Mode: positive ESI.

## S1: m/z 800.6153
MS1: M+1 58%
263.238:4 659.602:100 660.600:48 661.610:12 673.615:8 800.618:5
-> [M+H]+ of PE 40:2, C45H86NO8P (rule-based lipid annotation). RT 5.5 min. Energy setting: 20.
Peak assignments: 263.238 = C18H31O+; 659.602 = C43H79O4+; 673.615 = C44H81O4+; 800.618 = C45H87NO8P+ (precursor)

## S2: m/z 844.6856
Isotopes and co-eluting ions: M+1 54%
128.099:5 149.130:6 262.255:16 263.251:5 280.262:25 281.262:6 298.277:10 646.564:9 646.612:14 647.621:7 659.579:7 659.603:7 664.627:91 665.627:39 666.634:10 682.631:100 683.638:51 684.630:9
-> Ion C48H94NO10+, likely [M+H]+ of C48H93NO10; structure open. (p = 0.96). RT 5.4 min. Energy setting: 20.
Peak assignments: 262.255 = C18H32N+; 280.262 = C18H34NO+; 298.277 = C18H36NO2+; 646.564 = C37H76NO7+; 646.612 = C42H80NO3+; 659.579 = C39H79O7+; 664.627 = C42H82NO4+; 665.627 = C46H81O2+; 682.631 = C42H84NO5+; 683.638 = C46H83O3+; 684.630 = C45H82NO3+

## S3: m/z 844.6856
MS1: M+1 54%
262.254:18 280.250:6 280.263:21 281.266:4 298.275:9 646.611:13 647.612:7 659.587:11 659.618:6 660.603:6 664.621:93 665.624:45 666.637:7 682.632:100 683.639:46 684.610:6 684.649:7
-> Ion C48H94NO10+, likely [M+H]+ of C48H93NO10; structure open. Class: Sphingolipids. (p = 0.96). RT 5.3 min. Energy setting: 20.
Peak assignments: 262.254 = C18H32N+; 280.263 = C18H34NO+; 298.275 = C18H36NO2+; 646.611 = C42H80NO3+; 647.612 = C46H79O+; 659.587 = C39H79O7+; 659.618 = C40H83O6+; 664.621 = C42H82NO4+; 666.637 = C42H84NO4+; 682.632 = C42H84NO5+; 683.639 = C46H83O3+; 684.610 = C41H82NO6+; 684.649 = C42H86NO5+

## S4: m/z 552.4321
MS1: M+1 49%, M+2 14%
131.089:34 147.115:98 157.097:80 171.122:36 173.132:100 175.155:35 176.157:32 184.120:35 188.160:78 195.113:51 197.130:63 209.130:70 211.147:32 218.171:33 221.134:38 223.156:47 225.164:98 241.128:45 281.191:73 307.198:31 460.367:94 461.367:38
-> Unassigned. RT 5.5 min. Energy setting: 20.

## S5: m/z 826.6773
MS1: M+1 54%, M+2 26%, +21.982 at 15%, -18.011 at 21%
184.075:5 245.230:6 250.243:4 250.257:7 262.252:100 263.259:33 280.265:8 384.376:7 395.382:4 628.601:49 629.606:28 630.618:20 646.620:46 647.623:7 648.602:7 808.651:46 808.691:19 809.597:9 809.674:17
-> Ion C48H92NO9+, likely [M+H]+ of C48H91NO9; structure open. Class: Sphingolipids. (p = 0.91). RT 5.5 min. Energy setting: 20.
Peak assignments: 184.075 = C12H10NO+; 262.252 = C18H32N+; 280.265 = C18H34NO+; 628.601 = C42H78NO2+; 630.618 = C42H80NO2+; 646.620 = C42H80NO3+; 648.602 = C45H78NO+

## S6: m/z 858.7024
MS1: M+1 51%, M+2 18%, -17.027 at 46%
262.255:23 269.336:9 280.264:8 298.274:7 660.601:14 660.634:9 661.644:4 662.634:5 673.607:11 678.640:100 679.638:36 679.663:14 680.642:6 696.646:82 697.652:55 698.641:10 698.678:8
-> Ion C49H96NO10+, likely [M+H]+ of C49H95NO10; structure open. (p = 0.95). RT 5.5 min. Energy setting: 20.
Peak assignments: 262.255 = C18H32N+; 280.264 = C18H34NO+; 298.274 = C18H36NO2+; 660.634 = C43H82NO3+; 661.644 = C44H85O3+; 678.640 = C43H84NO4+; 679.638 = C47H83O2+; 679.663 = C44H87O4+; 696.646 = C43H86NO5+; 697.652 = C47H85O3+; 698.641 = C46H84NO3+; 698.678 = C47H88NO2+

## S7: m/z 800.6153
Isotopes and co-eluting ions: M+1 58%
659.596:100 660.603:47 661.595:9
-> Level 3: PE 40:2 | C45H86NO8P | [M+H]+. Sum composition; the individual chains are not resolved. RT 5.5 min. Energy setting: 20.
Peak assignments: 659.596 = C43H79O4+; 660.603 = C39H83NO4P+

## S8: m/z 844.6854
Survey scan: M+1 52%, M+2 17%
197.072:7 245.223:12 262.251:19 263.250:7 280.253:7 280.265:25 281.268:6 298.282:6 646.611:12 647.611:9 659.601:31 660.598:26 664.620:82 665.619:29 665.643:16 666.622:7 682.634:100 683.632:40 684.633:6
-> Ion C48H94NO10+, likely [M+H]+ of C48H93NO10; structure open. (p = 0.94). RT 5.4 min. Energy setting: 20.
Peak assignments: 262.251 = C18H32N+; 280.265 = C18H34NO+; 646.611 = C42H80NO3+; 647.611 = C46H79O+; 664.620 = C42H82NO4+; 665.619 = C46H81O2+; 665.643 = C43H85O4+; 682.634 = C42H84NO5+; 683.632 = C46H83O3+

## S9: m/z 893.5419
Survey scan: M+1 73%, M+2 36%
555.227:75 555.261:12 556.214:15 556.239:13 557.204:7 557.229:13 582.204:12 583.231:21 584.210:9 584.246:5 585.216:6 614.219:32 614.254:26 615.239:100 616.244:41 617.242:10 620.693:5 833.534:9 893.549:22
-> No annotation. RT 5.4 min. Energy setting: 20.

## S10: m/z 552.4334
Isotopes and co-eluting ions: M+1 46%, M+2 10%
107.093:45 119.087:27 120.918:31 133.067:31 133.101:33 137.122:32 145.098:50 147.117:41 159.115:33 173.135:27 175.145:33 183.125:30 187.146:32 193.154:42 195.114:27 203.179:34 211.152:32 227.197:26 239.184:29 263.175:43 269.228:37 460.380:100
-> Unknown. RT 5.5 min. Energy setting: 20.

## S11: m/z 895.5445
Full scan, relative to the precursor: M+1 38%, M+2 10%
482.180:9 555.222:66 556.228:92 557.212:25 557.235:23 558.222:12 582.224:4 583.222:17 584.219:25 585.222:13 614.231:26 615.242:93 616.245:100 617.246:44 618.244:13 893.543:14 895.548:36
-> Unknown. RT 5.3 min. Energy setting: 20.

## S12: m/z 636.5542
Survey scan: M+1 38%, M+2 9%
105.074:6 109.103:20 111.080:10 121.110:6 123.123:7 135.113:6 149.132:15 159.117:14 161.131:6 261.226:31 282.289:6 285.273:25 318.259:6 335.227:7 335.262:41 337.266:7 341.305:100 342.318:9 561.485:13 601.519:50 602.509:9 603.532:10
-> Ion formula C39H74NO5+; adduct and structure open. Class: Glycerolipids. (p = 0.98). RT 5.3 min. Energy setting: 20.
Peak assignments: 111.080 = C7H11O+; 149.132 = C11H17+; 159.117 = C12H15+; 341.305 = C21H41O3+; 342.318 = C24H40N+; 561.485 = C36H65O4+ loss of C3H9NO; 601.519 = C39H69O4+ loss of H2O + NH3; 602.509 = C38H68NO4+ loss of CH6O

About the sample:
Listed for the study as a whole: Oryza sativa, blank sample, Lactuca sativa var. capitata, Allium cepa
MS platform: Waters Xevo G2 Q-Tof
Run details: organism: Benincasa hispida; tissue: pericarp
Data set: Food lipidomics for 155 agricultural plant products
